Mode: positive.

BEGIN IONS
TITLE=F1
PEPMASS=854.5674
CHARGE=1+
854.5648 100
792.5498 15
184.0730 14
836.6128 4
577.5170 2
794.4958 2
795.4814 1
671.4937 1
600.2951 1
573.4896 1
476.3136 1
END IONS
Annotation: Fragments: 577.5170 C37H69O4+, 184.0730 C5H15NO4P+. [M+H]+ of PC 42:10, C50H80NO8P (rule-based lipid annotation). Retention 348 s.

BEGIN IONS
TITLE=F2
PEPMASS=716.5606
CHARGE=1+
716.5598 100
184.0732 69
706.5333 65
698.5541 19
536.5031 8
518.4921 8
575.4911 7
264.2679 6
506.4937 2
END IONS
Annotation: Fragment formulas: 536.5031 C34H66NO3+, 518.4921 C34H64NO2+, 184.0732 C5H15NO4P+. Level 3: PC O-32:2 | C40H78NO7P | [M+H]+. Only the total of carbons and double bonds is known. Retention 362 s.

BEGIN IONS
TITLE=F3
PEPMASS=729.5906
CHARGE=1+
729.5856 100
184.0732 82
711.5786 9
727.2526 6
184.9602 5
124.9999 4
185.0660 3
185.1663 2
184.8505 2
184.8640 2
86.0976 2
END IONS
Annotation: Main product ions: 711.5786 C41H80N2O5P+, 184.0732 C5H15NO4P+, 124.9999 C2H6O4P+. SM 36:2;O2, C41H81N2O6P, [M+H]+; sphingomyelin by its class-specific fragments. Retention 365 s.

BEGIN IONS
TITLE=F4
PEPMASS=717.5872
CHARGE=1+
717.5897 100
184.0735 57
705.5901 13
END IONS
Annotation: [M+H]+ of SM 35:1;O2, C40H81N2O6P. (p = 0.99). Retention 367 s.

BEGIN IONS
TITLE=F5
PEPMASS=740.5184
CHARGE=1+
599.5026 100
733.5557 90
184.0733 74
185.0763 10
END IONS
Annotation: Fragments: 599.5026 C39H67O4+, 184.0733 C5H15NO4P+. Ion formula C41H75NO8P+; adduct and structure open. Class: Glycerophospholipids. (p = 1.00). Retention 368 s.

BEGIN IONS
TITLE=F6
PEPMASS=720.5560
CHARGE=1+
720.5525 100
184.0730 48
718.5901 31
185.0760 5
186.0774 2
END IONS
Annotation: phosphatidylcholine; PC 31:0; C39H78NO8P; [M+H]+. Sum composition; the individual chains are not resolved. Retention 377 s.

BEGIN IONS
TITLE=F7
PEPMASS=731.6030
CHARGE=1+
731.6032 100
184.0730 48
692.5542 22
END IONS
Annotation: Level 3: SM 36:1;O2 | C41H83N2O6P | [M+H]+. Retention 387 s.

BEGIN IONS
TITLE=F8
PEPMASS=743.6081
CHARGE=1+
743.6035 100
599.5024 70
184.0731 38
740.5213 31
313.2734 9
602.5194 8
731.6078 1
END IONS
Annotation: Assigned ions: 313.2734 C19H37O3+, 184.0731 C5H15NO4P+. Lipid: SM 37:2;O2 (C42H83N2O6P, [M+H]+). Retention 387 s.

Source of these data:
Study design: Mouse dams were fed control, Mediterranean or Western high-fat diets, with or without bisphenol A, before and during pregnancy and lactation. Offspring were weaned onto control diet and their plasma was profiled by untargeted LC-MS at 10 months. The study asks whether prenatal diet affects metabolic programming.
This injection: run type: pooled QC
Title: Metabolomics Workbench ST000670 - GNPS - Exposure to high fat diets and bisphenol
